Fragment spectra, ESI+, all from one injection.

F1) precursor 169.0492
53.0388 22
67.0542 30
68.9970 28
69.0334 38
79.0541 39
81.0333 297 C5H5O+ (C3H4O3 lost)
81.0697 33
85.0281 24
95.0489 48 C6H7O+ (C2H2O3 lost)
95.0853 31
109.0281 999 C6H5O2+ (C2H4O2 lost)
109.0645 48
110.0312 39
111.0436 26
123.0437 117 C7H7O2+ (CH2O2 lost)
123.0801 62
126.0308 157 C6H6O3+•
127.0388 115 C6H7O3+ (C2H2O lost)
128.9505 39
137.0230 104 C7H5O3+ (CH4O lost)
141.0543 691 C7H9O3+ (CO lost)
142.0578 25
146.9609 47
150.0545 40
151.0384 65 C8H7O3+ (H2O lost)
151.0499 77
151.0749 50
169.0491 980 C8H9O4+ (precursor)
ID: Composition C8H9O4+; not identified further. tR 135 s.

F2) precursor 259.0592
57.0700 6
70.0651 7
85.0281 9 C4H5O2+ (C10H6O3 lost)
109.0282 16 C6H5O2+ (C8H6O3 lost)
130.0647 8
137.0596 10
151.0737 7
165.0879 21
175.0744 17 C11H11O2+ (C3O3 lost)
177.0540 10 C10H9O3+ (C4H2O2 lost)
181.0641 8 C13H9O+ (CH2O4 lost)
191.0696 6
195.0987 12
198.0670 5
203.0698 35 C12H11O3+ (C2O2 lost)
213.0575 7
213.0905 44
217.0491 7 C12H9O4+ (C2H2O lost)
217.0855 7
227.0702 9
231.0646 102 C13H11O4+ (CO lost)
231.0982 8
232.0687 8
241.0488 9 C14H9O4+ (H2O lost)
241.0850 35
259.0592 999 C14H11O5+ (precursor)
ID: Composition C14H11O5+; not identified further. tR 138 s.

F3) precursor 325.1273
55.0544 50 C4H7+
57.0336 257 C3H5O+
67.0542 44 C5H7+
69.0698 874 C5H9+
71.0490 238 C4H7O+
73.0647 122 C4H9O+
79.0541 61 C6H7+
83.0489 53 C5H7O+
93.0697 520 C7H9+
95.0489 61 C6H7O+
95.0853 145 C7H11+
97.0646 999 C6H9O+
98.0677 32
111.0802 332 C7H11O+
113.0957 44 C7H13O+
114.0913 36
115.0751 906 C6H11O2+
116.0783 32
121.0645 105 C8H9O+
123.0437 334 C7H7O2+
139.0750 558 C8H11O2+ (C8H10O5 lost)
140.0779 29
151.0385 87 C8H7O3+ (C8H14O4 lost)
157.0855 814 C8H13O3+ (C8H8O4 lost)
158.0893 38
165.0541 85 C9H9O3+ (C7H12O4 lost)
167.0335 740 C8H7O4+ (C8H14O3 lost)
168.0367 35
169.0492 69 C8H9O4+ (C8H12O3 lost)
193.0492 328 C10H9O4+ (C6H12O3 lost)
195.0284 482 C9H7O5+ (C7H14O2 lost)
205.0491 33
231.0644 37
265.1070 47 C14H17O5+ (C2H4O2 lost)
289.1060 67 C16H17O5+ (2 H2O lost)
307.1164 115 C16H19O6+ (H2O lost)
ID: C16H21O7+; most likely C16H20O7 as [M+H]+. No structure assigned. tR 136 s.
Structure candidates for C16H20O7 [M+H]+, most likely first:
CC1CCC(O)C(O)CC(=O)c2c(O)cc(O)cc2CC(=O)O1: 0.13
CC(O)CC1CC(O)CC(=O)c2c(O)cc(O)cc2CC(=O)O1 (in silico): 0.04
other: 0.83

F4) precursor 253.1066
57.0337 96 C3H5O+ (C10H12O4 lost)
81.0698 87 C6H9+ (C7H8O5 lost)
95.0488 61 C6H7O+ (C7H10O4 lost)
95.0853 88 C7H11+ (C6H6O5 lost)
97.0283 70 C5H5O2+ (C8H12O3 lost)
99.0438 89 C5H7O2+ (C8H10O3 lost)
109.0647 99 C7H9O+ (C6H8O4 lost)
113.0595 237 C6H9O2+ (C7H8O3 lost)
119.0854 61 C9H11+ (C4H6O5 lost)
121.0280 66 C7H5O2+ (C6H12O3 lost)
121.1010 57 C9H13+ (C4H4O5 lost)
123.0438 184 C7H7O2+ (C6H10O3 lost)
123.0804 59 C8H11O+ (C5H6O4 lost)
125.0232 60 C6H5O3+ (C7H12O2 lost)
147.0804 72 C10H11O+ (C3H6O4 lost)
151.0753 93 C9H11O2+ (C4H6O3 lost)
161.0957 88 C11H13O+ (C2H4O4 lost)
163.0750 57 C10H11O2+ (C3H6O3 lost)
165.0544 79 C9H9O3+ (C4H8O2 lost)
165.0902 76 C10H13O2+ (C3H4O3 lost)
167.0335 501 C8H7O4+ (C5H10O lost)
175.0747 67 C11H11O2+ (C2H6O3 lost)
189.0544 174 C11H9O3+ (C2H8O2 lost)
189.0906 116 C12H13O2+ (CH2O2 + H2O lost)
191.0699 999 C11H11O3+ (C2H6O2 lost)
192.0748 75
193.0492 441 C10H9O4+ (C3H8O lost)
193.0849 188 C11H13O3+ (C2H4O2 lost)
207.0652 122 C11H11O4+ (C2H6O lost)
207.1011 158 C12H15O3+ (CH2O2 lost)
212.1275 85
217.0491 354
217.0836 89
235.0599 244
235.0950 171 C13H15O4+ (H2O lost)
253.1053 345 C13H17O5+ (precursor)
ID: C13H17O5+; most likely C13H16O5 as [M+H]+. No structure assigned. tR 137 s.

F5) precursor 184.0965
67.0542 53 C5H7+ (C4H7NO3 lost)
70.0650 84 C4H8N+ (C5H6O3 lost)
79.0541 46 C6H7+ (C3H7NO3 lost)
81.0697 147 C6H9+ (C3H5NO3 lost)
83.0490 46 C5H7O+ (C4H7NO2 lost)
84.9595 136
93.0697 82 C7H9+ (C2H5NO3 lost)
95.0853 110 C7H11+ (C2H3NO3 lost)
96.0441 87 C5H6NO+ (C4H8O2 lost)
97.0646 77 C6H9O+ (C3H5NO2 lost)
109.0645 50 C7H9O+ (C2H5NO2 lost)
111.0439 42 C6H7O2+ (C3H7NO lost)
111.0802 46 C7H11O+ (C2H3NO2 lost)
121.0646 65 C8H9O+ (CH5NO2 lost)
121.1009 151
123.0438 47 C7H7O2+ (C2H7NO lost)
123.0801 71 C8H11O+ (CH3NO2 lost)
123.1165 52
125.0594 338 C7H9O2+ (C2H5NO lost)
137.0959 52
138.0906 49 C8H12NO+ (CH2O2 lost)
139.0389 43 C7H7O3+ (C2H7N lost)
139.0750 467 C8H11O2+ (CH3NO lost)
139.1113 46
141.0542 72 C7H9O3+ (C2H5N lost)
142.0859 51 C7H12NO2+ (C2H2O lost)
143.9964 43
149.0956 42
157.0493 69
157.0854 57 C8H13O3+ (HCN lost)
165.0906 52
166.0493 62
166.0857 567 C9H12NO2+ (H2O lost)
167.0698 254 C9H11O3+ (NH3 lost)
167.1061 94
184.0962 999 C9H14NO3+ (precursor)
ID: C9H14NO3+; most likely C9H13NO3 as [M+H]+. No structure assigned. tR 136 s.
Structure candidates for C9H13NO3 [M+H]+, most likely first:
3-Aipta, CC(=O)C1=C(O)C(C(C)C)NC1=O: 0.19
other: 0.81

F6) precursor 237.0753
69.0335 57 C4H5O+ (C8H8O4 lost)
79.0540 148 C6H7+ (C6H6O5 lost)
81.0334 34
95.0489 42 C6H7O+ (C6H6O4 lost)
95.0853 49
97.0647 40
107.0853 35
131.0851 45 C10H11+ (C2H2O5 lost)
135.0802 50 C9H11O+ (C3H2O4 lost)
137.0594 52 C8H9O2+ (C4H4O3 lost)
145.0644 48 C10H9O+ (C2H4O4 lost)
149.0593 88 C9H9O2+ (C3H4O3 lost)
149.0957 42 C10H13O+ (C2O4 lost)
151.0387 158 C8H7O3+ (C4H6O2 lost)
151.0746 48 C9H11O2+ (C3H2O3 lost)
153.0542 123 C8H9O3+ (C4H4O2 lost)
159.0802 36
163.0387 42 C9H7O3+ (C3H6O2 lost)
163.0753 58 C10H11O2+ (C2H2O3 lost)
173.0594 99 C11H9O2+ (CH2O2 + H2O lost)
173.0957 37
175.0387 39
177.0178 84 C9H5O4+ (C3H8O lost)
177.0540 75 C10H9O3+ (C2H4O2 lost)
177.0903 101
191.0698 160 C11H11O3+ (CH2O2 lost)
191.1063 63
193.0489 53 C10H9O4+ (C2H4O lost)
196.0963 39
197.0804 53
201.0542 76 C12H9O3+ (2 H2O lost)
218.0882 63
219.0647 999 C12H11O4+ (H2O lost)
219.1004 67
220.0682 54
237.0751 782 C12H13O5+ (precursor)
ID: Composition C12H13O5+; not identified further. tR 137 s.

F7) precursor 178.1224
55.0182 15
58.0653 176 C3H8N+ (C8H8O lost)
79.0541 25 C6H7+ (C5H9NO lost)
81.0695 27 C6H9+ (C5H7NO lost)
88.0213 20
91.0539 91 C7H7+ (C4H9NO lost)
93.0697 27 C7H9+ (C4H7NO lost)
95.0489 139 C6H7O+ (C5H9N lost)
95.0852 20 C7H11+ (C4H5NO lost)
105.0697 95 C8H9+ (C3H7NO lost)
106.0649 27 C7H8N+ (C4H8O lost)
107.0489 31 C7H7O+ (C4H9N lost)
107.0853 20 C8H11+ (C3H5NO lost)
109.0646 24 C7H9O+ (C4H7N lost)
119.0489 416 C8H7O+ (C3H9N lost)
119.0854 30 C9H11+ (C2H5NO lost)
120.0521 21
123.0802 21 C8H11O+ (C3H5N lost)
132.0802 17
133.0645 134 C9H9O+ (C2H7N lost)
133.1008 53 C10H13+ (CH3NO lost)
135.0440 44
136.0390 15
136.0753 27 C8H10NO+ (C3H6 lost)
137.0595 55
137.0959 39 C9H13O+ (C2H3N lost)
149.0590 21
150.0908 84 C9H12NO+ (C2H4 lost)
151.0388 14
151.0750 55
155.9744 24
160.0383 51
160.0751 47
161.0592 218
161.0954 38 C11H13O+ (NH3 lost)
178.1221 999 C11H16NO+ (precursor)
ID: Composition C11H16NO+; not identified further. tR 139 s.
Structure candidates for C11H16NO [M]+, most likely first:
(2-formylphenyl)methyl-trimethylazanium, C[N+](C)(C)Cc1ccccc1C=O: 0.25
trimethyl(phenacyl)azanium, C[N+](C)(C)CC(=O)c1ccccc1: 0.04
(3-formylphenyl)methyl-trimethylazanium, C[N+](C)(C)Cc1cccc(C=O)c1: 0.03
other: 0.68

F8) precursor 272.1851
58.0653 999 C3H8N+
81.0697 87 C6H9+ (C8H17NO4 lost)
84.0806 67 C5H10N+ (C9H16O4 lost)
95.0853 24
115.0386 53 C5H7O3+ (C9H19NO lost)
123.1165 273 C9H15+ (C5H11NO4 lost)
133.0494 23
140.1430 97 C9H18N+ (C5H8O4 lost)
272.1849 928 C14H26NO4+ (precursor)
ID: C14H26NO4+; most likely C14H25NO4 as [M+H]+. No structure assigned. Likely class: Fatty Acyls. tR 138 s.
Structure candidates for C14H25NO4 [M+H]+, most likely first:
COC(=O)CCC(=O)OC1CC(C)(C)NC(C)(C)C1: 0.25
CC1(C)CC(OC(=O)CCCC(=O)O)CC(C)(C)N1: 0.23
CC(CC(=O)OC1CC(C)(C)NC(C)(C)C1)C(=O)O: 0.04
other: 0.48

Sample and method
Source given for the study: Alternaria
MS platform: Q Exactive
Study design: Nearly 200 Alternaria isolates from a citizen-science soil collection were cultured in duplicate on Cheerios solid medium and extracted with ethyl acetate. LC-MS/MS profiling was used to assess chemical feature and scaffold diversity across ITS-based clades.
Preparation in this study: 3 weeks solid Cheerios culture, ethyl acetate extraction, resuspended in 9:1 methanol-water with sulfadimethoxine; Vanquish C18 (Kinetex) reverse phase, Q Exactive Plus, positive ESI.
Extract: ethyl acetate
Time: 3 weeks
Material: fungal culture extract
Method: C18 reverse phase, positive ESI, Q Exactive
Title: Chemical and Genetic Fungal Diversity
Accession: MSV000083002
